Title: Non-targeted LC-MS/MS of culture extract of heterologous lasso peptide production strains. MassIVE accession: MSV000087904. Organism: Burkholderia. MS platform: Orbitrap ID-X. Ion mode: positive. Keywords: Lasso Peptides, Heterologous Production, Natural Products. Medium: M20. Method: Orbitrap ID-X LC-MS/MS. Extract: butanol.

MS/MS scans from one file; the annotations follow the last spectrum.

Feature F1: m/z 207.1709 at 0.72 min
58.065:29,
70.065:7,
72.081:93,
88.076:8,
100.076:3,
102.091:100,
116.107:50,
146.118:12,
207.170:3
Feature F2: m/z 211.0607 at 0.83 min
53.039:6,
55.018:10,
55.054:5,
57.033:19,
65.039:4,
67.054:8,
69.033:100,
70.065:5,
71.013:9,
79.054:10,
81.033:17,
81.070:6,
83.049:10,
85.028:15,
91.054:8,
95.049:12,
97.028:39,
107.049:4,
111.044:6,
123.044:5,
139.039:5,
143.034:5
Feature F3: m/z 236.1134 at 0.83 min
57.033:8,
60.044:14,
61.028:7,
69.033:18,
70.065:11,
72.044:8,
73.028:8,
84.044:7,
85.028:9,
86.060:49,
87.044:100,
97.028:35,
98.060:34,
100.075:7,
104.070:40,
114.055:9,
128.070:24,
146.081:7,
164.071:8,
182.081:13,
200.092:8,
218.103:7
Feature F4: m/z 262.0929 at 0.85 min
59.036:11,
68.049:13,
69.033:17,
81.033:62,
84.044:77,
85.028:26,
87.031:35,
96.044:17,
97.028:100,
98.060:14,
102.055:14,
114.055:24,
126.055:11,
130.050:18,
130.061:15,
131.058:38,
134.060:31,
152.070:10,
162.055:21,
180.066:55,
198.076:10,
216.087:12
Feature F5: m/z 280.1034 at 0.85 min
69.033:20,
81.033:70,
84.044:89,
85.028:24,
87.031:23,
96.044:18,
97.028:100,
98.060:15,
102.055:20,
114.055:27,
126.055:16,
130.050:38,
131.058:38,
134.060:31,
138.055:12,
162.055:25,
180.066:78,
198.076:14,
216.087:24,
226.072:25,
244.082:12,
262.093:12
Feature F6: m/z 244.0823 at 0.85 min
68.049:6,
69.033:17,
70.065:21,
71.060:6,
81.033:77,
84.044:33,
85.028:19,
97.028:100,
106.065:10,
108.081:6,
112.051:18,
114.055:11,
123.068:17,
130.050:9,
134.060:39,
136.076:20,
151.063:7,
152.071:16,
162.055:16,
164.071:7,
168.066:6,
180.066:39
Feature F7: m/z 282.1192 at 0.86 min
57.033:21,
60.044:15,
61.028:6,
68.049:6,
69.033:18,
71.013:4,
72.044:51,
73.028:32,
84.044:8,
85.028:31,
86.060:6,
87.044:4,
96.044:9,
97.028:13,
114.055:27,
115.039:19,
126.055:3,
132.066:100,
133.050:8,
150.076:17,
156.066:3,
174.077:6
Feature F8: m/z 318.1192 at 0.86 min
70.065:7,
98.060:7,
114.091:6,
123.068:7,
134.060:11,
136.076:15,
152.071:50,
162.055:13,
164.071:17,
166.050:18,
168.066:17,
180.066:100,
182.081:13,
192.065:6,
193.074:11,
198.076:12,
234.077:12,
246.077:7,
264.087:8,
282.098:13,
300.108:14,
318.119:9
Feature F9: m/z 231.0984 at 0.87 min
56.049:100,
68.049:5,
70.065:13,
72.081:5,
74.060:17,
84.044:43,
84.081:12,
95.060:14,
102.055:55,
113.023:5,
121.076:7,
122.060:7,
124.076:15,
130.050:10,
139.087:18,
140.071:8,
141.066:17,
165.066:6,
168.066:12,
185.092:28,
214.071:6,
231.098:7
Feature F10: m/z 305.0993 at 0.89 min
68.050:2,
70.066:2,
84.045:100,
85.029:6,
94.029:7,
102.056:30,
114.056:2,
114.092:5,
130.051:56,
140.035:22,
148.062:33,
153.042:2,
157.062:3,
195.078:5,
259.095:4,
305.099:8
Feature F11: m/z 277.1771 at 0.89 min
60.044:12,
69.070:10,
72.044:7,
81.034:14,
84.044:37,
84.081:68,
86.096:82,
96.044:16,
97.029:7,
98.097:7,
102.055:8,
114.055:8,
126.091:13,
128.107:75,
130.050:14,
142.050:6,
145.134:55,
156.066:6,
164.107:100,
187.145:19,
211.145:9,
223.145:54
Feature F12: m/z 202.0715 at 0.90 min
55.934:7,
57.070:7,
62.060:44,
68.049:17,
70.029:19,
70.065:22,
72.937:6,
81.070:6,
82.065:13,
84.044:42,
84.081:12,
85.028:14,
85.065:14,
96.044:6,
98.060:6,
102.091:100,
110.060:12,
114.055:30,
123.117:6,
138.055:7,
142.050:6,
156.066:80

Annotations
F1 (207.1709): The ion is C9H23N2O3+.
Fragment ions: 207.170 precursor; 146.118 C7H16NO2+ loss of C2H7NO; 116.107 C6H14NO+ loss of C3H9NO2; 102.091 C5H12NO+; 88.076 C4H10NO+; 72.081 C4H10N+; 70.065 C4H8N+; 58.065 C3H8N+
F2 (211.0607): The ion is C10H11O5+.
Fragment ions: 143.034 C6H7O4+ loss of C4H4O; 139.039 C7H7O3+ loss of C3H4O2; 123.044 C7H7O2+ loss of C3H4O3; 111.044 C6H7O2+; 107.049 C7H7O+; 97.028 C5H5O2+; 95.049 C6H7O+; 91.054 C7H7+; 85.028 C4H5O2+; 83.049 C5H7O+; 81.070 C6H9+; 81.033 C5H5O+; 79.054 C6H7+; 71.013 C3H3O2+; 69.033 C4H5O+; 67.054 C5H7+; 65.039 C5H5+; 57.033 C3H5O+; 55.054 C4H7+; 55.018 C3H3O+; 53.039 C4H5+
F3 (236.1134): C9H18NO6+; most likely C9H17NO6 as [M+H]+. No structure assigned.
Fragment ions: 218.103 C9H16NO5+ loss of H2O; 200.092 C9H14NO4+ loss of 2 H2O; 182.081 C9H12NO3+ loss of 3 H2O; 164.071 C9H10NO2+ loss of H8O4; 146.081 C6H12NO3+ loss of C3H6O3; 128.070 C6H10NO2+; 114.055 C5H8NO2+; 104.070 C4H10NO2+; 100.075 C5H10NO+; 98.060 C5H8NO+; 97.028 C5H5O2+; 87.044 C4H7O2+; 86.060 C4H8NO+; 85.028 C4H5O2+; 84.044 C4H6NO+; 73.028 C3H5O2+; 72.044 C3H6NO+; 70.065 C4H8N+; 69.033 C4H5O+; 61.028 C2H5O2+; 60.044 C2H6NO+; 57.033 C3H5O+
F4 (262.0929): The ion is C10H16NO7+.
Chance of each structure for C10H15NO7 [M+H]+: O=C(O)C1CCC(=O)N1CC1(O)OCC(O)C1O (in silico) 7%; O=C(O)CCC(C(=O)O)N1CC(O)CC1C(=O)O 7%; O=C(O)C1CCC(=O)N1CC1OC(O)C(O)C1O (in silico) 3%; something else 83%
Fragment ions: 216.087 C9H14NO5+ loss of CH2O2; 198.076 C9H12NO4+ loss of CH2O2 + H2O; 180.066 C9H10NO3+ loss of CH6O4; 162.055 C9H8NO2+; 152.070 C8H10NO2+; 134.060 C8H8NO+; 130.050 C5H8NO3+; 126.055 C6H8NO2+; 114.055 C5H8NO2+; 102.055 C4H8NO2+; 98.060 C5H8NO+; 97.028 C5H5O2+; 96.044 C5H6NO+; 85.028 C4H5O2+; 84.044 C4H6NO+; 81.033 C5H5O+; 69.033 C4H5O+; 68.049 C4H6N+
F5 (280.1034): C10H18NO8+; most likely C10H17NO8 as [M+H]+. No structure assigned.
Chance of each structure for C10H17NO8 [M+H]+: O=C(O)CCC(NCC1(O)OCC(O)C1O)C(=O)O (in silico) 7%; O=C(O)CCC(NCC(=O)C(O)C(O)CO)C(=O)O (in silico) 4%; NC(CCC(=O)O)C(=O)OCC1OC(O)C(O)C1O 4%; something else 85%
Fragment ions: 262.093 C10H16NO7+ loss of H2O; 244.082 C10H14NO6+ loss of 2 H2O; 226.072 C10H12NO5+ loss of 3 H2O; 216.087 C9H14NO5+ loss of CH2O2 + H2O; 198.076 C9H12NO4+ loss of CH6O4; 180.066 C9H10NO3+; 162.055 C9H8NO2+; 138.055 C7H8NO2+; 134.060 C8H8NO+; 130.050 C5H8NO3+; 126.055 C6H8NO2+; 114.055 C5H8NO2+; 102.055 C4H8NO2+; 98.060 C5H8NO+; 97.028 C5H5O2+; 96.044 C5H6NO+; 85.028 C4H5O2+; 84.044 C4H6NO+; 81.033 C5H5O+; 69.033 C4H5O+
F6 (244.0823): The ion is C10H14NO6+.
Fragment ions: 180.066 C9H10NO3+ loss of CH2O2 + H2O; 168.066 C8H10NO3+ loss of C2H4O3; 164.071 C9H10NO2+ loss of CH4O4; 162.055 C9H8NO2+ loss of CH6O4; 152.071 C8H10NO2+ loss of C2H4O4; 136.076 C8H10NO+; 134.060 C8H8NO+; 130.050 C5H8NO3+; 123.068 C7H9NO+•; 114.055 C5H8NO2+; 108.081 C7H10N+; 106.065 C7H8N+; 97.028 C5H5O2+; 85.028 C4H5O2+; 84.044 C4H6NO+; 81.033 C5H5O+; 70.065 C4H8N+; 69.033 C4H5O+; 68.049 C4H6N+
F7 (282.1192): The ion is C10H20NO8+.
Fragment ions: 174.077 C7H12NO4+; 150.076 C5H12NO4+; 133.050 C5H9O4+; 132.066 C5H10NO3+; 115.039 C5H7O3+; 114.055 C5H8NO2+; 97.028 C5H5O2+; 96.044 C5H6NO+; 87.044 C4H7O2+; 86.060 C4H8NO+; 85.028 C4H5O2+; 84.044 C4H6NO+; 73.028 C3H5O2+; 72.044 C3H6NO+; 69.033 C4H5O+; 68.049 C4H6N+; 61.028 C2H5O2+; 60.044 C2H6NO+; 57.033 C3H5O+
F8 (318.1192): The ion is C13H20NO8+.
Fragment ions: 318.119 precursor; 300.108 C13H18NO7+ loss of H2O; 282.098 C13H16NO6+ loss of 2 H2O; 264.087 C13H14NO5+ loss of 3 H2O; 246.077 C13H12NO4+ loss of H8O4; 234.077 C12H12NO4+ loss of CH8O4; 198.076 C9H12NO4+; 193.074 C10H11NO3+•; 192.065 C10H10NO3+; 182.081 C9H12NO3+; 180.066 C9H10NO3+; 168.066 C8H10NO3+; 166.050 C8H8NO3+; 164.071 C9H10NO2+; 162.055 C9H8NO2+; 152.071 C8H10NO2+; 136.076 C8H10NO+; 134.060 C8H8NO+; 114.091 C6H12NO+; 98.060 C5H8NO+; 70.065 C4H8N+
F9 (231.0984): The ion is C9H15N2O5+.
Fragment ions: 231.098 precursor; 214.071 C9H12NO5+ loss of NH3; 185.092 C8H13N2O3+ loss of CH2O2; 168.066 C8H10NO3+ loss of CH5NO2; 165.066 C8H9N2O2+ loss of CH6O3; 141.066 C6H9N2O2+ loss of C3H6O3; 140.071 C7H10NO2+ loss of C2H5NO3; 139.087 C7H11N2O+ loss of C2H4O4; 130.050 C5H8NO3+; 124.076 C7H10NO+; 122.060 C7H8NO+; 121.076 C7H9N2+; 113.023 C5H5O3+; 102.055 C4H8NO2+; 95.060 C5H7N2+; 84.081 C5H10N+; 84.044 C4H6NO+; 74.060 C3H8NO+; 72.081 C4H10N+; 70.065 C4H8N+; 68.049 C4H6N+; 56.049 C3H6N+
F10 (305.0993): C11H17N2O8+; most likely C11H16N2O8 as [M+H]+. No structure assigned.
Chance of each structure for C11H16N2O8 [M+H]+: NC(CCC(=O)O)C(=O)C(=O)NC(CCC(=O)O)C(=O)O 5%; O=C(O)CCC(N=CNC(CCC(=O)O)C(=O)O)C(=O)O (in silico) 5%; something else 90%
Fragment ions: 305.099 precursor; 130.051 C5H8NO3+; 114.092 C6H12NO+; 102.056 C4H8NO2+; 94.029 C5H4NO+; 85.029 C4H5O2+; 84.045 C4H6NO+
F11 (277.1771): C12H25N2O5+; most likely C12H24N2O5 as [M+H]+. No structure assigned.
Fragment ions: 223.145 C12H19N2O2+ loss of 3 H2O; 211.145 C11H19N2O2+ loss of CH6O3; 187.145 C9H19N2O2+ loss of C3H6O3; 164.107 C10H14NO+; 145.134 C7H17N2O+; 142.050 C6H8NO3+; 130.050 C5H8NO3+; 128.107 C7H14NO+; 126.091 C7H12NO+; 114.055 C5H8NO2+; 102.055 C4H8NO2+; 98.097 C6H12N+; 97.029 C5H5O2+; 96.044 C5H6NO+; 86.096 C5H12N+; 84.081 C5H10N+; 84.044 C4H6NO+; 81.034 C5H5O+; 72.044 C3H6NO+; 69.070 C5H9+; 60.044 C2H6NO+
F12 (202.0715): The ion is C8H12NO5+.
Fragment ions: 156.066 C7H10NO3+ loss of CH2O2; 142.050 C6H8NO3+ loss of C2H4O2; 138.055 C7H8NO2+ loss of CH2O2 + H2O; 114.055 C5H8NO2+ loss of C3H4O3; 110.060 C6H8NO+ loss of C2H4O4; 102.091 C5H12NO+ loss of C3O4; 98.060 C5H8NO+; 96.044 C5H6NO+; 85.065 C5H9O+; 85.028 C4H5O2+; 84.081 C5H10N+; 84.044 C4H6NO+; 82.065 C5H8N+; 81.070 C6H9+; 70.065 C4H8N+; 70.029 C3H4NO+; 68.049 C4H6N+; 62.060 C2H8NO+; 57.070 C4H9+
